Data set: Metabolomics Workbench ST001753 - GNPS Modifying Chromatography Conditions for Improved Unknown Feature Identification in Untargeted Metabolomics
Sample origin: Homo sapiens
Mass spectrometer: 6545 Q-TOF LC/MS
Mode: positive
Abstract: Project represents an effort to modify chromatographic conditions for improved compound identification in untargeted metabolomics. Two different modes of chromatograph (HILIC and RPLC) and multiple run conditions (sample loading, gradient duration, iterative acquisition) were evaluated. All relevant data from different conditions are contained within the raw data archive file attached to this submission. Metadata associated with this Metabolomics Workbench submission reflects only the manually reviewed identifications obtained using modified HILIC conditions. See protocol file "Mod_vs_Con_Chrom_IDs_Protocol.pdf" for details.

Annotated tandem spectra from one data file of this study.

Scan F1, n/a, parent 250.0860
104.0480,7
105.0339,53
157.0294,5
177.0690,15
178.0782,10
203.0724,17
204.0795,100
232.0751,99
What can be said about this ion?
C16H11NO2, [M+H]+: 2-Cyano-3,3-diphenylacrylic acid or an isomer (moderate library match). N#CC(C(=O)O)=C(c1ccccc1)c1ccccc1.
Peak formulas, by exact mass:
  105.0339: C7H5O+
  177.0690: C14H9+ (loss of C2H3NO2)
  203.0724: C15H9N+•
  204.0795: C15H10N+ (loss of CH2O2)
  232.0751: C16H10NO+ (loss of H2O)

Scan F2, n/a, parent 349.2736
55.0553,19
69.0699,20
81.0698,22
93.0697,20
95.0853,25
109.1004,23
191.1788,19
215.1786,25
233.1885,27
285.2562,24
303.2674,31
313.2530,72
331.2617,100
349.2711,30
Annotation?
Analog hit: Prostaglandin A1 | CCCCCC(O)C=CC1C=CC(=O)C1CCCCCCC(=O)O | [M+H-H2O]+ | delta +30.0470 | +C2H6. That gives C22H37O3+. The link is tentative.
Peak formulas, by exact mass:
  69.0699: C5H9+
  81.0698: C6H9+
  93.0697: C7H9+
  95.0853: C7H11+
  109.1004: C8H13+
  191.1788: C14H23+
  215.1786: C16H23+
  233.1885: C16H25O+
  285.2562: C21H33+ (loss of CH2O2 + H2O)
  303.2674: C21H35O+ (loss of CH2O2)
  313.2530: C22H33O+ (loss of 2 H2O)
  331.2617: C22H35O2+ (loss of H2O)
  349.2711: C22H37O3+ precursor

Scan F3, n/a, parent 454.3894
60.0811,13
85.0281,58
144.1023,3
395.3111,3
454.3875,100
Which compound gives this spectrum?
Composition C27H52NO4+; not identified further. Class: Fatty Acyls. (p = 1.00).
Peak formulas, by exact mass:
  60.0811: C3H10N+
  85.0281: C4H5O2+
  144.1023: C7H14NO2+
  454.3875: C27H52NO4+ precursor

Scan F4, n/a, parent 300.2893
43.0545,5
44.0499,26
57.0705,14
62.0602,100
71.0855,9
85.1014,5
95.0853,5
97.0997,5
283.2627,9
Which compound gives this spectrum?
[M+H]+ of Palmitoylethanolamide (C18H37NO2); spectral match. CCCCCCCCCCCCCCCC(=O)NCCO Lipid shorthand: NAE 16:0. Branching and double-bond position are not determined by this spectrum. Belongs to Carboximidic acids and derivatives.
Peak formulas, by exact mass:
  43.0545: C3H7+
  44.0499: C2H6N+
  57.0705: C4H9+
  62.0602: C2H8NO+
  71.0855: C5H11+
  85.1014: C6H13+
  95.0853: C7H11+
  283.2627: C18H35O2+ (loss of NH3)

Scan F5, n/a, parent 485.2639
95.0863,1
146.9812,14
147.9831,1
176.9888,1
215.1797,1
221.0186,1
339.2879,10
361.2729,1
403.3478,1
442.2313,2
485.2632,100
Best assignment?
Ion C23H43NaO7P+, likely [M+Na]+ of C23H43O7P; structure open. Class: Glycerophospholipids. (p = 0.93).
Peak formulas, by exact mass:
  95.0863: C7H11+
  146.9812: C2H5NaO4P+
  215.1797: C16H23+
  221.0186: C5H11NaO6P+
  339.2879: C21H39O3+
  485.2632: C23H43NaO7P+ precursor
Structure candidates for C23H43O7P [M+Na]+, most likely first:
  CCCCCCCCC=CCCCCCCCC(=O)OCC(O)COP1(=O)OCCO1 (in silico): 0.17
  C=COP(=O)(O)OCC(O)COC(=O)CCCCCCCC=CCCCCCCCC (in silico): 0.03
  something else: 0.80

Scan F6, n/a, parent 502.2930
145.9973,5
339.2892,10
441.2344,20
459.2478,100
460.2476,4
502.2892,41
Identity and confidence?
Ion C23H46NNaO7P+, likely [M+Na]+ of C23H46NO7P; structure open. Class: Glycerophospholipids. (p = 0.99).
Peak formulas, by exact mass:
  145.9973: C2H6NNaO3P+
  339.2892: C21H39O3+
  459.2478: C21H41NaO7P+ (loss of C2H5N)
  502.2892: C23H46NNaO7P+ precursor

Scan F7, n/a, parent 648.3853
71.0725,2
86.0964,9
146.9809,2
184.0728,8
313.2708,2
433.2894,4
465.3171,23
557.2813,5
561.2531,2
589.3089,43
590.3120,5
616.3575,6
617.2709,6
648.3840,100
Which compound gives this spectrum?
Level 4: C30H60NO10P | [M+Na]+.
Peak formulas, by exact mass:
  86.0964: C5H12N+
  146.9809: C2H5NaO4P+
  465.3171: C25H46NaO6+
  589.3089: C27H51NaO10P+ (loss of C3H9N)
  616.3575: C29H56NNaO9P+ (loss of CH4O)
  648.3840: C30H60NNaO10P+ precursor

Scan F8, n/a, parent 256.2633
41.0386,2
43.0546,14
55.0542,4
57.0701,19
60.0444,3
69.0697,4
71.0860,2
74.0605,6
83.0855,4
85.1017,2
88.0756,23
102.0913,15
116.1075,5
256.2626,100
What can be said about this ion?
Tentative: Palmitamide (C16H33NO, [M+H]+), CCCCCCCCCCCCCCCC(N)=O, or a close isomer. Chain isomers are possible. (Lipids and lipid-like molecules / Fatty Acyls).
Peak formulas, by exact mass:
  55.0542: C4H7+
  57.0701: C4H9+
  69.0697: C5H9+
  71.0860: C5H11+
  74.0605: C3H8NO+
  83.0855: C6H11+
  85.1017: C6H13+
  88.0756: C4H10NO+
  102.0913: C5H12NO+
  116.1075: C6H14NO+
  256.2626: C16H34NO+ precursor

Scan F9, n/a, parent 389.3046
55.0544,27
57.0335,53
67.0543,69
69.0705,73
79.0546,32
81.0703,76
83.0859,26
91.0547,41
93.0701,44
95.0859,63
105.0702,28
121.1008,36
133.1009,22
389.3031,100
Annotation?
Composition C25H41O3+; not identified further. (p = 1.00).
Peak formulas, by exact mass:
  55.0544: C4H7+
  57.0335: C3H5O+
  67.0543: C5H7+
  69.0705: C5H9+
  79.0546: C6H7+
  81.0703: C6H9+
  83.0859: C6H11+
  91.0547: C7H7+
  93.0701: C7H9+
  95.0859: C7H11+
  105.0702: C8H9+
  121.1008: C9H13+
  133.1009: C10H13+
  389.3031: C25H41O3+ precursor

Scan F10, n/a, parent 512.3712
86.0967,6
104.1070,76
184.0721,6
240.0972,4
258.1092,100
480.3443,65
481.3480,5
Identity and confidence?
Ion C25H55NO7P+, likely [M+H]+ of C25H54NO7P; structure open. Class: Glycerophospholipids. (p = 0.99).
Peak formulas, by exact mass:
  86.0967: C5H12N+
  104.1070: C5H14NO+
  184.0721: C5H15NO4P+
  258.1092: C8H21NO6P+
  480.3443: C24H51NO6P+ (loss of CH4O)
Structure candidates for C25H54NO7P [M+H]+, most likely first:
  1-O-(2-methoxyhexadecyl)-glycerol-3-phosphocholine, CCCCCCCCCCCCCCC(COCC(O)COP(=O)([O-])OCC[N+](C)(C)C)OC: 0.23
  CCCCCCCCCCCCCCCC(OC)OCC(O)COP(=O)([O-])OCC[N+](C)(C)C (in silico): 0.13
  something else: 0.64

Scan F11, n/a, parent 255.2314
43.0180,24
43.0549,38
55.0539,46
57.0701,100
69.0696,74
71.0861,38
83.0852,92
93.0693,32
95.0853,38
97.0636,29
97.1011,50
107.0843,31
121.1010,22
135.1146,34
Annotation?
Composition C16H31O2+; not identified further. Class: Fatty Acyls. (p = 1.00).
Peak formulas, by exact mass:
  43.0180: C2H3O+
  43.0549: C3H7+
  55.0539: C4H7+
  57.0701: C4H9+
  69.0696: C5H9+
  71.0861: C5H11+
  83.0852: C6H11+
  93.0693: C7H9+
  95.0853: C7H11+
  97.0636: C6H9O+
  97.1011: C7H13+
  107.0843: C8H11+
  121.1010: C9H13+

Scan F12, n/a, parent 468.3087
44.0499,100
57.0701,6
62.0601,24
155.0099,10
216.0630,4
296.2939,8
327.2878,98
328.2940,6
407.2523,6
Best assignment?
LPE 17:0, C22H46NO7P, [M+H]+; lysophosphatidylethanolamine by its class-specific fragments.
Peak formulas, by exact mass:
  44.0499: C2H6N+
  57.0701: C4H9+
  62.0601: C2H8NO+
  155.0099: C3H8O5P+
  216.0630: C5H15NO6P+
  296.2939: C19H38NO+
  327.2878: C20H39O3+

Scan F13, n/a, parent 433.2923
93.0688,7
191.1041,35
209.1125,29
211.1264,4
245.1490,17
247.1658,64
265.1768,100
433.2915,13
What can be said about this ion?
Ion C24H42NaO5+, likely [M+Na]+ of C24H42O5; structure open. (p = 0.94).
Peak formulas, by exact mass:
  93.0688: C7H9+
  191.1041: C10H16NaO2+
  247.1658: C14H24NaO2+
  265.1768: C14H26NaO3+
  433.2915: C24H42NaO5+ precursor
Structure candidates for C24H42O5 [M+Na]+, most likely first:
  3-(3-hydroxytetradec-2-enoyloxy)dec-2-enoic acid, CCCCCCCCCCCC(O)=CC(=O)OC(=CC(=O)O)CCCCCCC: 0.41
  3-(3-hydroxydec-2-enoyloxy)tetradec-2-enoic acid, CCCCCCCCCCCC(=CC(=O)O)OC(=O)C=C(O)CCCCCCC: 0.28
  something else: 0.31

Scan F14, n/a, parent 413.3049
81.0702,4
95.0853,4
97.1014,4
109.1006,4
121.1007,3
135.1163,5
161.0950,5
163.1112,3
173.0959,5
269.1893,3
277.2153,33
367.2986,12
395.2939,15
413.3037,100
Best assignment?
Composition C27H41O3+; not identified further. Class: Steroids and steroid derivatives. (p = 1.00).
Peak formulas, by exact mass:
  81.0702: C6H9+
  95.0853: C7H11+
  97.1014: C7H13+
  109.1006: C8H13+
  121.1007: C9H13+
  135.1163: C10H15+
  161.0950: C11H13O+
  163.1112: C11H15O+
  173.0959: C12H13O+
  269.1893: C19H25O+
  277.2153: C18H29O2+
  367.2986: C26H39O+ (loss of CH2O2)
  395.2939: C27H39O2+ (loss of H2O)
  413.3037: C27H41O3+ precursor

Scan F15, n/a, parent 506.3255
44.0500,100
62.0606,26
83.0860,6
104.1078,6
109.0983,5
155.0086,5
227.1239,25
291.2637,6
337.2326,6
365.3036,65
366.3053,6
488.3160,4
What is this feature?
[M+H]+ of LPE 20:2, C25H48NO7P (rule-based lipid annotation). The chain is known only by its carbons and double bonds.
Peak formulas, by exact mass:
  44.0500: C2H6N+
  62.0606: C2H8NO+
  83.0860: C6H11+
  365.3036: C23H41O3+

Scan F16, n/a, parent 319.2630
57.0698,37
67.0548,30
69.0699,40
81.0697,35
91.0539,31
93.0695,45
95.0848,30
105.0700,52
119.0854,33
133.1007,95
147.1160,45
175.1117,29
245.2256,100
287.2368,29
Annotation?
Composition C21H35O2+; not identified further. (p = 0.99).
Peak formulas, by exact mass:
  57.0698: C4H9+
  67.0548: C5H7+
  69.0699: C5H9+
  81.0697: C6H9+
  91.0539: C7H7+
  93.0695: C7H9+
  95.0848: C7H11+
  105.0700: C8H9+
  119.0854: C9H11+
  133.1007: C10H13+
  147.1160: C11H15+
  175.1117: C12H15O+
  245.2256: C18H29+ (loss of C3H6O2)
  287.2368: C20H31O+ (loss of CH4O)

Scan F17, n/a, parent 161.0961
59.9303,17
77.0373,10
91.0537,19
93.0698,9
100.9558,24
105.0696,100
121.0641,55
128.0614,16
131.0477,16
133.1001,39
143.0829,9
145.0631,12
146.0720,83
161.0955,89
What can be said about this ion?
Composition C11H13O+; not identified further. (p = 1.00).
Peak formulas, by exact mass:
  91.0537: C7H7+ (loss of C4H6O)
  93.0698: C7H9+ (loss of C4H4O)
  105.0696: C8H9+ (loss of C3H4O)
  121.0641: C8H9O+ (loss of C3H4)
  128.0614: C10H8+•
  133.1001: C10H13+ (loss of CO)
  146.0720: C10H10O+•
  161.0955: C11H13O+ precursor
Structure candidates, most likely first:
  2,8-dimethyl-3,4-dihydro-2H-chromen-4-ol, Cc1cccc2c1OC(C)CC2O as [M+H-H2O]+: 0.04
  2,6-dimethyl-2H-chromene, Cc1ccc2c(c1)C=CC(C)O2 as [M+H]+: 0.03
  2,7-dimethyl-2H-chromene, Cc1ccc2c(c1)OC(C)C=C2 as [M+H]+: 0.03
  Cc1ccc2c(c1)C(O)C(C)CO2 as [M+H-H2O]+ (in silico): 0.03
  something else: 0.87

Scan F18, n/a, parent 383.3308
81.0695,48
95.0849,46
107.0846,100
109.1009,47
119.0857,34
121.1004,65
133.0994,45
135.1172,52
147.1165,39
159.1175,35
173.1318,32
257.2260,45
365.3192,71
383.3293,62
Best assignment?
Composition C27H43O+; not identified further. Class: Steroids and steroid derivatives. (p = 1.00).
Peak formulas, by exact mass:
  81.0695: C6H9+
  95.0849: C7H11+
  107.0846: C8H11+
  109.1009: C8H13+
  119.0857: C9H11+
  121.1004: C9H13+
  135.1172: C10H15+
  147.1165: C11H15+
  173.1318: C13H17+
  257.2260: C19H29+
  365.3192: C27H41+ (loss of H2O)
  383.3293: C27H43O+ precursor

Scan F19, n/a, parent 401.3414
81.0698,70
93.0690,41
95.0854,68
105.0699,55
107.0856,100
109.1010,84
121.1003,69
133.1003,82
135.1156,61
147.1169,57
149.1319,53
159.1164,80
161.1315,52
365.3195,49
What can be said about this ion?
Composition C27H45O2+; not identified further. Class: Steroids and steroid derivatives. (p = 1.00).
Peak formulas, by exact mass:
  81.0698: C6H9+
  93.0690: C7H9+
  95.0854: C7H11+
  105.0699: C8H9+
  107.0856: C8H11+
  109.1010: C8H13+
  121.1003: C9H13+
  133.1003: C10H13+
  135.1156: C10H15+
  147.1169: C11H15+
  149.1319: C11H17+
  159.1164: C12H15+
  161.1315: C12H17+
  365.3195: C27H41+ (loss of 2 H2O)

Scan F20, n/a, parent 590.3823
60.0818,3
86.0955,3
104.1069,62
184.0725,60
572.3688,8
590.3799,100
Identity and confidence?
Ion C30H57NO8P+, likely [M+H]+ of C30H56NO8P; structure open. Class: Glycerophospholipids. (p = 0.96).
Peak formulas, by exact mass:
  86.0955: C5H12N+
  104.1069: C5H14NO+
  184.0725: C5H15NO4P+
  572.3688: C30H55NO7P+ (loss of H2O)
  590.3799: C30H57NO8P+ precursor
Structure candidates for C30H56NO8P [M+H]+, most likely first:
  CCCCCc1oc(CCCCCCCCCCC(=O)OCC(O)COP(=O)([O-])OCC[N+](C)(C)C)c(C)c1C (in silico): 0.13
  CCCCCc1oc(CCCCCCCCCCC(=O)OC(CO)COP(=O)([O-])OCC[N+](C)(C)C)c(C)c1C (in silico): 0.07
  something else: 0.80
